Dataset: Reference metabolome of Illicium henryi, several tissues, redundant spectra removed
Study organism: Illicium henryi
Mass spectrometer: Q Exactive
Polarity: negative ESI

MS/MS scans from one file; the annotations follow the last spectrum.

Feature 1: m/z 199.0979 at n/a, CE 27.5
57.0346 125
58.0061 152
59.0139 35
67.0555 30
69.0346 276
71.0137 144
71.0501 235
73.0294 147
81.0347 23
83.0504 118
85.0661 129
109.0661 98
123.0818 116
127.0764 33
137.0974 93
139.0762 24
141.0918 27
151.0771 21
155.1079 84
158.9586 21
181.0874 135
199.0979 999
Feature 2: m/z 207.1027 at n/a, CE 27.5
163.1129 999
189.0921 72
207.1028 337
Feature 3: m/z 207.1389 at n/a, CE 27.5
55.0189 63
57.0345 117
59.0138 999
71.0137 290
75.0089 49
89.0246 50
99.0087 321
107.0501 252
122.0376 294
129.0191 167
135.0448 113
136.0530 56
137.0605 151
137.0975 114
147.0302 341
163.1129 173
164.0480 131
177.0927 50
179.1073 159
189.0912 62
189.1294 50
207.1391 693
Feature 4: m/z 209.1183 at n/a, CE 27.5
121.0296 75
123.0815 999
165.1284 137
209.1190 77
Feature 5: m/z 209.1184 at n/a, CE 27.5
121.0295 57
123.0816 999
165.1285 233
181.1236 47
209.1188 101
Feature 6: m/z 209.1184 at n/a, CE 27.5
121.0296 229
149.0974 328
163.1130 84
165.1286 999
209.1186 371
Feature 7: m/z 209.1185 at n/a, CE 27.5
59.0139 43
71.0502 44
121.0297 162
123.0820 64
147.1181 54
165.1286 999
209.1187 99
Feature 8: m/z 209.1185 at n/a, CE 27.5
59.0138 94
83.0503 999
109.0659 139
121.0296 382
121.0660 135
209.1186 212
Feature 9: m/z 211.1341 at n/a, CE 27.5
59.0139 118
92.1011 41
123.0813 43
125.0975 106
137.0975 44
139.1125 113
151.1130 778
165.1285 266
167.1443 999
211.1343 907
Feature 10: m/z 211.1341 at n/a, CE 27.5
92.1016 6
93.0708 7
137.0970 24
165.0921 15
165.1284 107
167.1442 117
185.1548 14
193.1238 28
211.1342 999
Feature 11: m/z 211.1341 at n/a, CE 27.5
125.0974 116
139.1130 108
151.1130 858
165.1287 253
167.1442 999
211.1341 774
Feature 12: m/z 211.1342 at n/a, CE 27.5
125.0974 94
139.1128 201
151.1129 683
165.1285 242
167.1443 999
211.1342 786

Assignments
1 (199.0979): Ion formula C10H15O4-; adduct and structure open.
Peak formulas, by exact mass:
  57.0346 = C3H5O-
  59.0139 = C2H3O2-
  67.0555 = C5H7-
  69.0346 = C4H5O-
  71.0137 = C3H3O2-
  71.0501 = C4H7O-
  73.0294 = C3H5O2-
  81.0347 = C5H5O-
  83.0504 = C5H7O-
  85.0661 = C5H9O-
  109.0661 = C7H9O-
  123.0818 = C8H11O-
  127.0764 = C7H11O2-
  137.0974 = C9H13O-
  139.0762 = C8H11O2-
  141.0918 = C8H13O2-
  151.0771 = C9H11O2-
  155.1079 = C9H15O2-
  181.0874 = C10H13O3-
  199.0979 = precursor
2 (207.1027): Ion formula C12H15O3-; adduct and structure open.
Peak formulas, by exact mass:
  163.1129 = C11H15O-
  189.0921 = C12H13O2-
  207.1028 = precursor
3 (207.1389): Ion formula C13H19O2-; adduct and structure open. Estimated probability 1.00.
Peak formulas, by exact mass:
  55.0189 = C3H3O-
  57.0345 = C3H5O-
  59.0138 = C2H3O2-
  71.0137 = C3H3O2-
  107.0501 = C7H7O-
  122.0376 = C7H6O2-•
  135.0448 = C8H7O2-
  137.0605 = C8H9O2-
  137.0975 = C9H13O-
  163.1129 = C11H15O-
  177.0927 = C11H13O2-
  179.1073 = C11H15O2-
  189.1294 = C13H17O-
  207.1391 = precursor
4 (209.1183): Ion formula C12H17O3-; adduct and structure open. Estimated probability 1.00.
Peak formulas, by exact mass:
  121.0296 = C7H5O2-
  123.0815 = C8H11O-
  165.1284 = C11H17O-
  209.1190 = precursor
5 (209.1184): Ion formula C12H17O3-; adduct and structure open.
Peak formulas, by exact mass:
  121.0295 = C7H5O2-
  123.0816 = C8H11O-
  165.1285 = C11H17O-
  181.1236 = C11H17O2-
  209.1188 = precursor
6 (209.1184): Ion formula C12H17O3-; adduct and structure open. Estimated probability 1.00.
Peak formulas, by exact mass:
  121.0296 = C7H5O2-
  149.0974 = C10H13O-
  163.1130 = C11H15O-
  165.1286 = C11H17O-
  209.1186 = precursor
7 (209.1185): Ion formula C12H17O3-; adduct and structure open. Estimated probability 1.00.
Peak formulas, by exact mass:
  59.0139 = C2H3O2-
  71.0502 = C4H7O-
  121.0297 = C7H5O2-
  123.0820 = C8H11O-
  147.1181 = C11H15-
  165.1286 = C11H17O-
  209.1187 = precursor
8 (209.1185): Ion formula C12H17O3-; adduct and structure open. Estimated probability 0.99.
Peak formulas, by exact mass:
  59.0138 = C2H3O2-
  83.0503 = C5H7O-
  109.0659 = C7H9O-
  121.0296 = C7H5O2-
  121.0660 = C8H9O-
  209.1186 = precursor
9 (211.1341): Ion formula C12H19O3-; adduct and structure open. Estimated probability 1.00.
Peak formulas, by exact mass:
  59.0139 = C2H3O2-
  123.0813 = C8H11O-
  125.0975 = C8H13O-
  137.0975 = C9H13O-
  139.1125 = C9H15O-
  151.1130 = C10H15O-
  165.1285 = C11H17O-
  167.1443 = C11H19O-
  211.1343 = precursor
10 (211.1341): Ion formula C12H19O3-; adduct and structure open.
Peak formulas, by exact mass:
  93.0708 = C7H9-
  137.0970 = C9H13O-
  165.0921 = C10H13O2-
  165.1284 = C11H17O-
  167.1442 = C11H19O-
  193.1238 = C12H17O2-
  211.1342 = precursor
11 (211.1341): Ion formula C12H19O3-; adduct and structure open. Estimated probability 1.00.
Peak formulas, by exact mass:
  125.0974 = C8H13O-
  139.1130 = C9H15O-
  151.1130 = C10H15O-
  165.1287 = C11H17O-
  167.1442 = C11H19O-
  211.1341 = precursor
12 (211.1342): Ion formula C12H19O3-; adduct and structure open.
Peak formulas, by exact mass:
  125.0974 = C8H13O-
  139.1128 = C9H15O-
  151.1129 = C10H15O-
  165.1285 = C11H17O-
  167.1443 = C11H19O-
  211.1342 = precursor
